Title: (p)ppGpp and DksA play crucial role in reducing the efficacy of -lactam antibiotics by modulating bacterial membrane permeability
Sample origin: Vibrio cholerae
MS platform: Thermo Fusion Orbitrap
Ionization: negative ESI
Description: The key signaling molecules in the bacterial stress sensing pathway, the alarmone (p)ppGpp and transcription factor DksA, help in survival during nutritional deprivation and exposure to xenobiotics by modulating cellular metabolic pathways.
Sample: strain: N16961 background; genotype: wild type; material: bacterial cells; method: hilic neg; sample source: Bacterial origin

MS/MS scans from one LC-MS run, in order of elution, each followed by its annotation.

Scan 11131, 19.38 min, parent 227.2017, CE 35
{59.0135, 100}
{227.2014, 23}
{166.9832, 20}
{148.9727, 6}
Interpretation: Likely formula C14H28O2 ([M-H]-, ion C14H27O2-). Class: Fatty Acyls. Confidence 0.94.
Structure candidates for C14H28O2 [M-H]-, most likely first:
  Dodecyl acetate, CCCCCCCCCCCCOC(C)=O, p=0.11
  Myristic acid, CCCCCCCCCCCCCC(=O)O, p=0.10
  something else, p=0.79
Assigned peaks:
  227.2014 = precursor
  59.0135 = C2H3O2- (C12H24 lost)

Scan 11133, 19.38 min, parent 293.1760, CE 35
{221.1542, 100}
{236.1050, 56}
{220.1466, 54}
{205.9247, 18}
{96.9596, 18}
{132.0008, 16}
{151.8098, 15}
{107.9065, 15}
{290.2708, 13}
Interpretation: Ion formula C17H25O4-; adduct and structure open. Confidence 1.00.
Assigned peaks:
  236.1050 = C13H16O4-•
  221.1542 = C14H21O2- (C3H4O2 lost)
  220.1466 = C14H20O2-•

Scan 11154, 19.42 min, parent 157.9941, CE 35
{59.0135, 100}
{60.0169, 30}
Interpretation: Not annotated.

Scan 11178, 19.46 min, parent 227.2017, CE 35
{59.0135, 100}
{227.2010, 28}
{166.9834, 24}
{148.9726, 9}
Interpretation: Likely formula C14H28O2 ([M-H]-, ion C14H27O2-). Class: Fatty Acyls. Confidence 0.94.
Structure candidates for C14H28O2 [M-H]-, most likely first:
  Dodecyl acetate, CCCCCCCCCCCCOC(C)=O, p=0.11
  Myristic acid, CCCCCCCCCCCCCC(=O)O, p=0.10
  something else, p=0.79
Assigned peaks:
  227.2010 = precursor
  59.0135 = C2H3O2- (C12H24 lost)

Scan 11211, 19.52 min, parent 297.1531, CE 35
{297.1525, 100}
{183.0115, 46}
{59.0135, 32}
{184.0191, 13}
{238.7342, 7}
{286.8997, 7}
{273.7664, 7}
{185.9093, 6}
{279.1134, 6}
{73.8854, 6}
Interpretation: Likely formula C16H26O3S ([M-H]-, ion C16H25O3S-). Class: Benzene and substituted derivatives. Confidence 0.95.
Structure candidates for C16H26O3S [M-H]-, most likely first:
  4-decan-2-ylbenzenesulfonic acid, CCCCCCCCC(C)c1ccc(S(=O)(=O)O)cc1, p=0.09
  4-decan-3-ylbenzenesulfonic acid, CCCCCCCC(CC)c1ccc(S(=O)(=O)O)cc1, p=0.06
  something else, p=0.85
Assigned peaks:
  297.1525 = precursor
  184.0191 = C8H8O3S-•
  183.0115 = C8H7O3S- (C8H18 lost)
  59.0135 = C2H3O2-

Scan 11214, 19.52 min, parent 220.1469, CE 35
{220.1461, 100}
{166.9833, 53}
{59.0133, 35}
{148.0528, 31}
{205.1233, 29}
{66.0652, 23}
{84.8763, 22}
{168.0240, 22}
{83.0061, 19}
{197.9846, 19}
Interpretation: Not annotated.

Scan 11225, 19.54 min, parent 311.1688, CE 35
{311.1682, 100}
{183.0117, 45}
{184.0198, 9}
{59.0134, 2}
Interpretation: Likely formula C17H28O3S ([M-H]-, ion C17H27O3S-). Class: Benzene and substituted derivatives. Confidence 0.96.
Structure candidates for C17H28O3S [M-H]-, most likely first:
  4-undecan-3-ylbenzenesulfonic acid, CCCCCCCCC(CC)c1ccc(S(=O)(=O)O)cc1, p=0.13
  4-undecan-6-ylbenzenesulfonic acid, CCCCCC(CCCCC)c1ccc(S(=O)(=O)O)cc1, p=0.11
  C11-LAS, CCCCCCC(CCCC)c1ccc(S(=O)(=O)O)cc1, p=0.07
  4-undecan-2-ylbenzenesulfonic acid, CCCCCCCCCC(C)c1ccc(S(=O)(=O)O)cc1, p=0.07
  something else, p=0.62
Assigned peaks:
  311.1682 = precursor
  184.0198 = C8H8O3S-•
  183.0117 = C8H7O3S- (C9H20 lost)
  59.0134 = C2H3O2-

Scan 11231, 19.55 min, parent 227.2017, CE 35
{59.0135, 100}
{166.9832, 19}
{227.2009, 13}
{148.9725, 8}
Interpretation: Likely formula C14H28O2 ([M-H]-, ion C14H27O2-). Class: Fatty Acyls. Confidence 0.94.
Structure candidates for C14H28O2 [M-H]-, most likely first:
  Dodecyl acetate, CCCCCCCCCCCCOC(C)=O, p=0.11
  Myristic acid, CCCCCCCCCCCCCC(=O)O, p=0.10
  something else, p=0.79
Assigned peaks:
  227.2009 = precursor
  59.0135 = C2H3O2- (C12H24 lost)

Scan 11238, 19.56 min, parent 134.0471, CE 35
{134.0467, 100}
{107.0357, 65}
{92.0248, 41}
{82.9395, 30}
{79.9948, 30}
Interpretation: Ion formula C5H4N5-; adduct and structure open. Confidence 1.00.
Assigned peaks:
  134.0467 = precursor
  107.0357 = C4H3N4- (HCN lost)
  92.0248 = C4H2N3- (CH2N2 lost)

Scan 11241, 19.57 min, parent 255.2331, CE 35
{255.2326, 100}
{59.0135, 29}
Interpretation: Ion formula C16H31O2-; adduct and structure open. Confidence 0.92.
Structure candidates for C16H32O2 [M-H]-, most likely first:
  tetradecan-2-yl acetate, CCCCCCCCCCCCC(C)OC(C)=O, p=0.08
  Tetradecyl acetate, CCCCCCCCCCCCCCOC(C)=O, p=0.05
  tetradecan-6-yl acetate, CCCCCCCCC(CCCCC)OC(C)=O, p=0.05
  tetradecan-7-yl acetate, CCCCCCCC(CCCCCC)OC(C)=O, p=0.04
  something else, p=0.78
Assigned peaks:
  255.2326 = precursor
  59.0135 = C2H3O2- (C14H28 lost)

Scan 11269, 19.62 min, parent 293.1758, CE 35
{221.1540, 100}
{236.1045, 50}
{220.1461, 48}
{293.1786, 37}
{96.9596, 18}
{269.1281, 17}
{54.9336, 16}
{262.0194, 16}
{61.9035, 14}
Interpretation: Ion formula C17H25O4-; adduct and structure open. Confidence 1.00.
Assigned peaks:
  236.1045 = C13H16O4-•
  221.1540 = C14H21O2- (C3H4O2 lost)
  220.1461 = C14H20O2-•

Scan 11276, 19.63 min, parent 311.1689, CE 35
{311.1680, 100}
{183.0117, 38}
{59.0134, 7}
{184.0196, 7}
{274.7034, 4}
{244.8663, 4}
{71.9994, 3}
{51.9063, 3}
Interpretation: Likely formula C17H28O3S ([M-H]-, ion C17H27O3S-). Confidence 0.94.
Structure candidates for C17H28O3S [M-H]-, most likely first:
  4-undecan-3-ylbenzenesulfonic acid, CCCCCCCCC(CC)c1ccc(S(=O)(=O)O)cc1, p=0.13
  4-undecan-6-ylbenzenesulfonic acid, CCCCCC(CCCCC)c1ccc(S(=O)(=O)O)cc1, p=0.11
  C11-LAS, CCCCCCC(CCCC)c1ccc(S(=O)(=O)O)cc1, p=0.07
  4-undecan-2-ylbenzenesulfonic acid, CCCCCCCCCC(C)c1ccc(S(=O)(=O)O)cc1, p=0.07
  something else, p=0.62
Assigned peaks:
  311.1680 = precursor
  184.0196 = C8H8O3S-•
  183.0117 = C8H7O3S- (C9H20 lost)
  59.0134 = C2H3O2-
